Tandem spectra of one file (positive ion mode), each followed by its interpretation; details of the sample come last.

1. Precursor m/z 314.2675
strong (>30%): 236.2374 [C16H30N+] 282.2436 [C17H32NO2+] 296.2592 [C18H34NO2+]
medium (5-30%): 107.0881 109.1016 [C8H13+] 111.0478 133.1001 [C10H13+] 134.1083 137.0599 [C8H9O2+] 173.1310 189.1228 211.1479 223.1746 237.2411 243.2113 [C18H27+] 253.1848 264.2299 [C17H30NO+] 283.2214 283.2481 294.2720 297.2640 314.2682 [precursor]
Best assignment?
The ion is C18H36NO3+. Eluted at 307 s.

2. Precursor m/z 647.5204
strong (>30%): 335.2537 [C19H36NaO3+]
medium (5-30%): 333.2382 [C19H34NaO3+] 336.2570
weak (<5%): 184.0745 334.2402 335.1273 336.1883 337.2538 363.2455 645.4193
Which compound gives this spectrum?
The ion is C38H72NaO6+. Eluted at 449 s.

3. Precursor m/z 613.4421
strong (>30%): 613.4429 [precursor]
medium (5-30%): 319.1855 347.2196 611.4318
weak (<5%): 113.0971 [C7H13O+] 123.1100 211.0999 229.1182 235.1479 281.1323 283.2670 291.1590 317.1665 320.1894 321.1652 323.1815 333.1918 [C15H27F2N4S+] 348.1642 [C14H24F2N5OS+] 348.2235 381.3186 610.4397 611.3193
Which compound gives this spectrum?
Formula only (level 4): C32H58F2N6OS, [M+H]+. Eluted at 519 s.

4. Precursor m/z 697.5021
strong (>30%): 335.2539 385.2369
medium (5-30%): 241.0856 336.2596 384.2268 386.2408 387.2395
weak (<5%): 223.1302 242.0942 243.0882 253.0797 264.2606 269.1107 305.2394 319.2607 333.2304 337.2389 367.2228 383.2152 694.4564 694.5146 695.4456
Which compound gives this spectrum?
No annotation. Eluted at 489 s.

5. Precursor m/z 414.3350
strong (>30%): 107.0892 142.1226 [C8H16NO+] 145.1010 [C11H13+] 147.1174 [C11H15+] 157.1028 159.1185 171.1163 [C13H15+] 173.1320 [C13H17+] 185.1329 [C14H17+] 187.1461 [C14H19+] 199.1485 [C15H19+] 213.1631 [C16H21+] 227.1795 [C17H23+] 241.1953 [C18H25+] 253.1941 [C19H25+] 255.2085 [C19H27+] 379.2972 [C27H39O+] 396.3202 397.3241
medium (5-30%): 133.1028 161.1333 [C12H17+] 281.2262 [C21H29+]
Best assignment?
The ion is C27H44NO2+. Eluted at 313 s.

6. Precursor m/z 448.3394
strong (>30%): 145.1018 [C11H13+] 159.1162 [C12H15+] 213.1645 [C16H21+] 339.2665 [C24H35O+] 395.2961 [C27H39O2+] 413.3012 [C27H41O3+] 414.3034 [C26H40NO3+]
medium (5-30%): 161.1328 [C12H17+] 171.1194 173.1345 185.1318 [C14H17+] 197.1337 [C15H17+] 199.1461 [C15H19+] 201.1662 215.1799 [C16H23+] 225.1661 227.1822 239.1771 [C18H23+] 241.1948 [C18H25+] 251.1767 253.1938 321.2530
What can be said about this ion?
The ion is C27H46NO4+. Eluted at 301 s.

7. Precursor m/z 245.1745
strong (>30%): 97.0677 107.0863 [C8H11+] 135.1169 [C10H15+] 153.1266 [C10H17O+]
medium (5-30%): 95.0895 105.0736 109.0997 [C8H13+] 111.0803 [C7H11O+] 111.1187 119.0878 121.1012 [C9H13+] 133.1046 135.0780 136.1231 137.1040 145.1046 154.1299 163.1117 [C11H15O+] 231.1493
weak (<5%): 108.0857 134.1148 137.1258
What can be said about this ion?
Likely formula C13H24O4 ([M+H]+, ion C13H25O4+). Eluted at 349 s.

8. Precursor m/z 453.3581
strong (>30%): 253.1973 381.3140 [C27H41O+] 382.3161 399.3239 [C27H43O2+]
medium (5-30%): 121.1041 157.0982 159.1171 [C12H15+] 161.1310 [C12H17+] 171.1125 173.1257 185.1340 [C14H17+] 197.1313 [C15H17+] 199.1495 [C15H19+] 211.1484 [C16H19+] 223.1501 225.1622 [C17H21+] 229.1567 [C16H21O+] 251.1750 252.1967 269.1896 271.2020 400.3278
Annotation?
The ion is C27H49O5+. Eluted at 292 s.

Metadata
Source given for the study: animalia
Acquired on: maXis
Preparation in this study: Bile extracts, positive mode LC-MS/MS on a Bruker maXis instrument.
Method: positive mode LC-MS/MS, maXis
Material: bile
Data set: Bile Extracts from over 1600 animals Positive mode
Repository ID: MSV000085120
